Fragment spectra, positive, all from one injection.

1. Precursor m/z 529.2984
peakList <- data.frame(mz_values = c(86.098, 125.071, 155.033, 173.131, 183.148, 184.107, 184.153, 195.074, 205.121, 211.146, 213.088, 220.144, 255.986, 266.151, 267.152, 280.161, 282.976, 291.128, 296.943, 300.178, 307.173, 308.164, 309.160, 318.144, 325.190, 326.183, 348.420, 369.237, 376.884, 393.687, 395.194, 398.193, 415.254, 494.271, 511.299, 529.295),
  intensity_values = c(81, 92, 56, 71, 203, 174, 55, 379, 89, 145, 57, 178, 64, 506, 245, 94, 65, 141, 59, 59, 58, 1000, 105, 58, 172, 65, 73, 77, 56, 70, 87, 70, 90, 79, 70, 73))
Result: Likely formula C23H40N6O8 ([M+H]+, ion C23H41N6O8+). Likely class: Carboxylic acids and derivatives. Retention time: 2.9 min.
Peak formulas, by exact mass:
- 125.071 C6H9N2O+
- 183.148 C10H19N2O+
- 184.107 C6H12N6O+•
- 213.088 C10H9N6+
- 220.144 C12H18N3O+
- 266.151 C13H20N3O3+
- 280.161 C9H22N5O5+
- 291.128 C10H19N4O6+
- 300.178 C10H26N3O7+
- 307.173 C10H23N6O5+
- 308.164 C20H22NO2+
- 325.190 C20H25N2O2+
- 326.183 C14H24N5O4+
- 398.193 C18H28N3O7+
- 415.254 C19H35N4O6+
- 529.295 precursor

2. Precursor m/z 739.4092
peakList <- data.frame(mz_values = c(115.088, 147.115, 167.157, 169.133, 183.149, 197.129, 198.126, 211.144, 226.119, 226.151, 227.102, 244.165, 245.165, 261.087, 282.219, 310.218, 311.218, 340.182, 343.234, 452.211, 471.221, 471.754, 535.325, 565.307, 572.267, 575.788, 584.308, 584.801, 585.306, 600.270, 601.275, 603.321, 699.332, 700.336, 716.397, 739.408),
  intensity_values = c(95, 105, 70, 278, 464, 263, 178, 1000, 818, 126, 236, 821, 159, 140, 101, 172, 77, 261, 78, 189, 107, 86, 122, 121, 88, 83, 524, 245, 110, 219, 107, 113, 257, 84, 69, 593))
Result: Formula only (level 4): C41H51FN8O4, [M+H]+. Retention time: 3.7 min.
Peak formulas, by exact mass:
- 183.149 C10H19N2O+
- 198.126 C6H17FN3O3+
- 211.144 C11H19N2O2+
- 226.151 C6H20N5O4+
- 244.165 C11H22N3O3+
- 572.267 C32H35FN5O4+
- 600.270 C32H35FN7O4+
- 739.408 precursor

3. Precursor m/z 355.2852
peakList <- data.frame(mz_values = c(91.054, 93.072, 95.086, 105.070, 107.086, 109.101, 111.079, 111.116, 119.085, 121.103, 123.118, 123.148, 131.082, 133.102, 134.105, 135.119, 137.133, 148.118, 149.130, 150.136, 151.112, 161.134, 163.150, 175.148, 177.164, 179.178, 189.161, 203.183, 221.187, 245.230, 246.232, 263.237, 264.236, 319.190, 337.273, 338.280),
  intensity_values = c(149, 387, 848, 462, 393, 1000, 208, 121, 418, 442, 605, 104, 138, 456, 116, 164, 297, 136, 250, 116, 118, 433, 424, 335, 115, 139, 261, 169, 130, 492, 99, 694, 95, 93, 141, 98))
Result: Likely formula C21H38O4 ([M+H]+, ion C21H39O4+). Likely class: Fatty Acyls. Retention time: 7.6 min.
Peak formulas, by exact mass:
- 91.054 C7H7+
- 95.086 C7H11+
- 105.070 C8H9+
- 107.086 C8H11+
- 109.101 C8H13+
- 111.116 C8H15+
- 119.085 C9H11+
- 133.102 C10H13+
- 137.133 C10H17+
- 151.112 C10H15O+
- 175.148 C13H19+
- 177.164 C13H21+
- 263.237 C18H31O+
- 337.273 C21H37O3+

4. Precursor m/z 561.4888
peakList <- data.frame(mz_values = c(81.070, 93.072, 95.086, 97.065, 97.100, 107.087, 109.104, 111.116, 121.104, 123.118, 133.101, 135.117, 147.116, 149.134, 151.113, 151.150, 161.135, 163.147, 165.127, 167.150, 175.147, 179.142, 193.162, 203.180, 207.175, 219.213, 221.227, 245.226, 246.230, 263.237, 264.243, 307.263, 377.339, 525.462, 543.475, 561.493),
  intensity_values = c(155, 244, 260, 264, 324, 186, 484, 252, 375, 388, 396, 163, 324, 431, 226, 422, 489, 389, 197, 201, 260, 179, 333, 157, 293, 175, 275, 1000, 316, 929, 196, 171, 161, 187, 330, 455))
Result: Composition C36H65O4+; not identified further. Retention time: 8.1 min.
Peak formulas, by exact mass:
- 81.070 C6H9+
- 95.086 C7H11+
- 97.065 C6H9O+
- 97.100 C7H13+
- 111.116 C8H15+
- 133.101 C10H13+
- 135.117 C10H15+
- 147.116 C11H15+
- 151.113 C10H15O+
- 165.127 C11H17O+
- 175.147 C13H19+
- 179.142 C12H19O+
- 203.180 C15H23+
- 207.175 C14H23O+
- 221.227 C16H29+
- 245.226 C18H29+
- 263.237 C18H31O+
- 307.263 C20H35O2+
- 377.339 C25H45O2+
- 543.475 C36H63O3+
- 561.493 precursor

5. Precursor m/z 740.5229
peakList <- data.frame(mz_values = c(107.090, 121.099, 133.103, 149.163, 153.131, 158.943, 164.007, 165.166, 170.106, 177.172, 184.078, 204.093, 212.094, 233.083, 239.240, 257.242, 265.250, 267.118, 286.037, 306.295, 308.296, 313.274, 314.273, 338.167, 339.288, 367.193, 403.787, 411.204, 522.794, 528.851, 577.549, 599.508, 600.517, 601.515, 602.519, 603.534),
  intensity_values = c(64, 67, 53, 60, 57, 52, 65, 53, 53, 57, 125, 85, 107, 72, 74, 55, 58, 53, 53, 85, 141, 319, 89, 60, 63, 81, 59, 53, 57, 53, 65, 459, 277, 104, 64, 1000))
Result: Composition C41H75NO8P+; not identified further. Likely class: Glycerophospholipids. Retention time: 8.9 min.
Peak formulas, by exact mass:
- 308.296 C20H38NO+
- 313.274 C19H37O3+
- 339.288 C21H39O3+
- 603.534 C39H71O4+

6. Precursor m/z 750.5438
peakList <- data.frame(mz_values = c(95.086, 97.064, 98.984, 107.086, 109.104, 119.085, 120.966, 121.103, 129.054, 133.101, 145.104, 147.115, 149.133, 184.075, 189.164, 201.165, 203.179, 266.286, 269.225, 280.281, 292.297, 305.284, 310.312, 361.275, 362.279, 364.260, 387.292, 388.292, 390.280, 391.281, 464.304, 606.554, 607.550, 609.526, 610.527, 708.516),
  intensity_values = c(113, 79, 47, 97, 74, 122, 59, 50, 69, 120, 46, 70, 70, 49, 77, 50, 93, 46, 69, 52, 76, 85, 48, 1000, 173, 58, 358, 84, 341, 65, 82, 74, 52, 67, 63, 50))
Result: Likely formula C43H76NO7P ([M+H]+, ion C43H77NO7P+). Likely class: Glycerophospholipids. Retention time: 9.3 min.
Peak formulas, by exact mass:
- 95.086 C7H11+
- 98.984 H4O4P+
- 107.086 C8H11+
- 119.085 C9H11+
- 129.054 C6H9O3+
- 133.101 C10H13+
- 149.133 C11H17+
- 184.075 C12H10NO+
- 189.164 C14H21+
- 203.179 C15H23+
- 269.225 C20H29+
- 305.284 C21H37O+
- 310.312 C20H40NO+
- 361.275 C23H37O3+
- 364.260 C18H39NO4P+
- 387.292 C28H37N+•
- 390.280 C27H36NO+
- 609.526 C41H69O3+

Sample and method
Source: Homo sapiens
Mass spectrometer: maXis
Study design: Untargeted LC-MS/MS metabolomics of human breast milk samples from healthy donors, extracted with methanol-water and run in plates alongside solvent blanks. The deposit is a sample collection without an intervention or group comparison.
Clinical group: healthy
Method: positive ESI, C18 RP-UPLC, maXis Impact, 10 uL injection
Material: breast milk
Extract: methanol-water (4:1)
Keywords: breast milk, GNPS, SEED CMI
